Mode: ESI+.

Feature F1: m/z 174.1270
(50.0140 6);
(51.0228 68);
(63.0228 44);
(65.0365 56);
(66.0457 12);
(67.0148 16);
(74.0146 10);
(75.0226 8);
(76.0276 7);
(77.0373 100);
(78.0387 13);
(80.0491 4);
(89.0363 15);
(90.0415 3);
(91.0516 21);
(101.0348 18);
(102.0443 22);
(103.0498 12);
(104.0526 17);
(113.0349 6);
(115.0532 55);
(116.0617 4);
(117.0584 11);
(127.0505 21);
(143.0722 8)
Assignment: The ion is C12H16N+. Retention time: 134 s.
Peak formulas, by exact mass: 115.0532: C9H7+ (C3H9N lost) | 80.0491: C5H6N+ (C7H10 lost) | 77.0373: C6H5+ (C6H11N lost) | 63.0228: C5H3+ | 51.0228: C4H3+

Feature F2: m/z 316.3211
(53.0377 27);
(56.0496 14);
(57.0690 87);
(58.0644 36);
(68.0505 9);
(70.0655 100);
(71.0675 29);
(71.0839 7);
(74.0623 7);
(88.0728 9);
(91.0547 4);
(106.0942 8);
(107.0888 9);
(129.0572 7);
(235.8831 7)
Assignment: The ion is C19H42NO2+. Class: Fatty Acyls. Retention time: 145 s.
Peak formulas, by exact mass: 71.0839: C5H11+ | 57.0690: C4H9+ | 53.0377: C4H5+

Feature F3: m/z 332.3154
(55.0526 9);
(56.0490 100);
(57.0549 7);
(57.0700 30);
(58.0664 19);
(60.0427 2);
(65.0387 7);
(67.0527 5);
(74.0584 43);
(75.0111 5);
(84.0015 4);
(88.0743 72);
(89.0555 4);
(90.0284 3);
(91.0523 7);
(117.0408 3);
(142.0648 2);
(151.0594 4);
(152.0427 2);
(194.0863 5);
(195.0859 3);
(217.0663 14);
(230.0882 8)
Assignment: The ion is C19H42NO3+. Class: Organonitrogen compounds. Retention time: 145 s.
Structure candidates for C19H41NO3 [M+H]+, most likely first: CCCCCCCCCCCCCCC[N+]([O-])(CCO)CCO (in silico), p=13% | 2-[3-dodecoxypropyl(2-hydroxyethyl)amino]ethanol, CCCCCCCCCCCCOCCCN(CCO)CCO, p=4% | CCCCCCCCCCCCCCOCN(CCO)CCO (in silico), p=3% | none of these, p=80%
Peak formulas, by exact mass: 88.0743: C4H10NO+ | 74.0584: C3H8NO+ | 67.0527: C5H7+ | 65.0387: C5H5+ | 58.0664: C3H8N+ | 57.0700: C4H9+ | 56.0490: C3H6N+ | 55.0526: C4H7+

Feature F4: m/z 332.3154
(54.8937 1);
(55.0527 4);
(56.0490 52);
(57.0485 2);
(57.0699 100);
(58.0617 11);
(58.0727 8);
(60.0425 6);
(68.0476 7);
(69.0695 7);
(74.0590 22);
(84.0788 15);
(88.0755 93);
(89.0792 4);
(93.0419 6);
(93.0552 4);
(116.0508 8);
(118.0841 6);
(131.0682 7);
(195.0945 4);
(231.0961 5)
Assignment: The ion is C19H42NO3+. Class: Organonitrogen compounds. Retention time: 145 s.
Structure candidates for C19H41NO3 [M+H]+, most likely first: CCCCCCCCCCCCCCC[N+]([O-])(CCO)CCO (in silico), p=13% | 2-[3-dodecoxypropyl(2-hydroxyethyl)amino]ethanol, CCCCCCCCCCCCOCCCN(CCO)CCO, p=4% | CCCCCCCCCCCCCCOCN(CCO)CCO (in silico), p=3% | none of these, p=80%
Peak formulas, by exact mass: 131.0682: C6H11O3+ | 93.0552: C3H9O3+ | 88.0755: C4H10NO+ | 74.0590: C3H8NO+ | 69.0695: C5H9+ | 57.0699: C4H9+ | 56.0490: C3H6N+ | 55.0527: C4H7+

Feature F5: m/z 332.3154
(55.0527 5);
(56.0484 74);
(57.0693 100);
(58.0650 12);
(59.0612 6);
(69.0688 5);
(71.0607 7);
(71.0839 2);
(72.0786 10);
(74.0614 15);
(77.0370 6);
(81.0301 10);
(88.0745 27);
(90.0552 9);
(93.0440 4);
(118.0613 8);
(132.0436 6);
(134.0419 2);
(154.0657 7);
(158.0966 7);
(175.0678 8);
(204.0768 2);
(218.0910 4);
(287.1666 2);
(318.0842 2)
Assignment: The ion is C19H42NO3+. Class: Organonitrogen compounds. Retention time: 146 s.
Structure candidates for C19H41NO3 [M+H]+, most likely first: CCCCCCCCCCCCCCC[N+]([O-])(CCO)CCO (in silico), p=13% | 2-[3-dodecoxypropyl(2-hydroxyethyl)amino]ethanol, CCCCCCCCCCCCOCCCN(CCO)CCO, p=4% | CCCCCCCCCCCCCCOCN(CCO)CCO (in silico), p=3% | none of these, p=80%
Peak formulas, by exact mass: 90.0552: C3H8NO2+ | 88.0745: C4H10NO+ | 77.0370: C6H5+ | 74.0614: C3H8NO+ | 69.0688: C5H9+ | 58.0650: C3H8N+ | 57.0693: C4H9+ | 56.0484: C3H6N+ | 55.0527: C4H7+

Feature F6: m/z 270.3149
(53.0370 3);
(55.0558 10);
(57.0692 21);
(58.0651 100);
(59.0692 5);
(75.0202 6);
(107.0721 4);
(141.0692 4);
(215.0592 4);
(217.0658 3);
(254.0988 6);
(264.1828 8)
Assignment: The ion is C18H40N+. Class: Organonitrogen compounds. Retention time: 150 s.
Structure candidates, most likely first: Dimethyldioctylammonium, CCCCCCCC[N+](C)(C)CCCCCCCC as [M]+, p=10% | N,N-dimethylhexadecan-1-amine, CCCCCCCCCCCCCCCCN(C)C as [M+H]+, p=8% | none of these, p=82%
Peak formulas, by exact mass: 58.0651: C3H8N+ | 57.0692: C4H9+

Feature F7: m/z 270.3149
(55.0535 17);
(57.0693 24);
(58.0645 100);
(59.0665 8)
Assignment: The ion is C18H40N+. Class: Organonitrogen compounds. Retention time: 150 s.
Structure candidates, most likely first: Dimethyldioctylammonium, CCCCCCCC[N+](C)(C)CCCCCCCC as [M]+, p=10% | N,N-dimethylhexadecan-1-amine, CCCCCCCCCCCCCCCCN(C)C as [M+H]+, p=8% | none of these, p=82%
Peak formulas, by exact mass: 58.0645: C3H8N+ | 57.0693: C4H9+ | 55.0535: C4H7+

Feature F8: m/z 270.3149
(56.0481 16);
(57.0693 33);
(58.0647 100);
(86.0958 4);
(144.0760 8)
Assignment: The ion is C18H40N+. Class: Organonitrogen compounds. Retention time: 151 s.
Structure candidates for C18H40N [M]+, most likely first: Dimethyldioctylammonium, CCCCCCCC[N+](C)(C)CCCCCCCC, p=13% | none of these, p=87%
Peak formulas, by exact mass: 86.0958: C5H12N+ | 58.0647: C3H8N+ | 57.0693: C4H9+

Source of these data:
Source: Antarctic bacteria
Instrument: Agilent QTOF
Study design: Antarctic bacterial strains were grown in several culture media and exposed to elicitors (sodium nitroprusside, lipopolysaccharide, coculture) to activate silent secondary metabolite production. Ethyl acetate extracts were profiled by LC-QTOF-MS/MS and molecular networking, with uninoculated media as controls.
Medium: YES
Title: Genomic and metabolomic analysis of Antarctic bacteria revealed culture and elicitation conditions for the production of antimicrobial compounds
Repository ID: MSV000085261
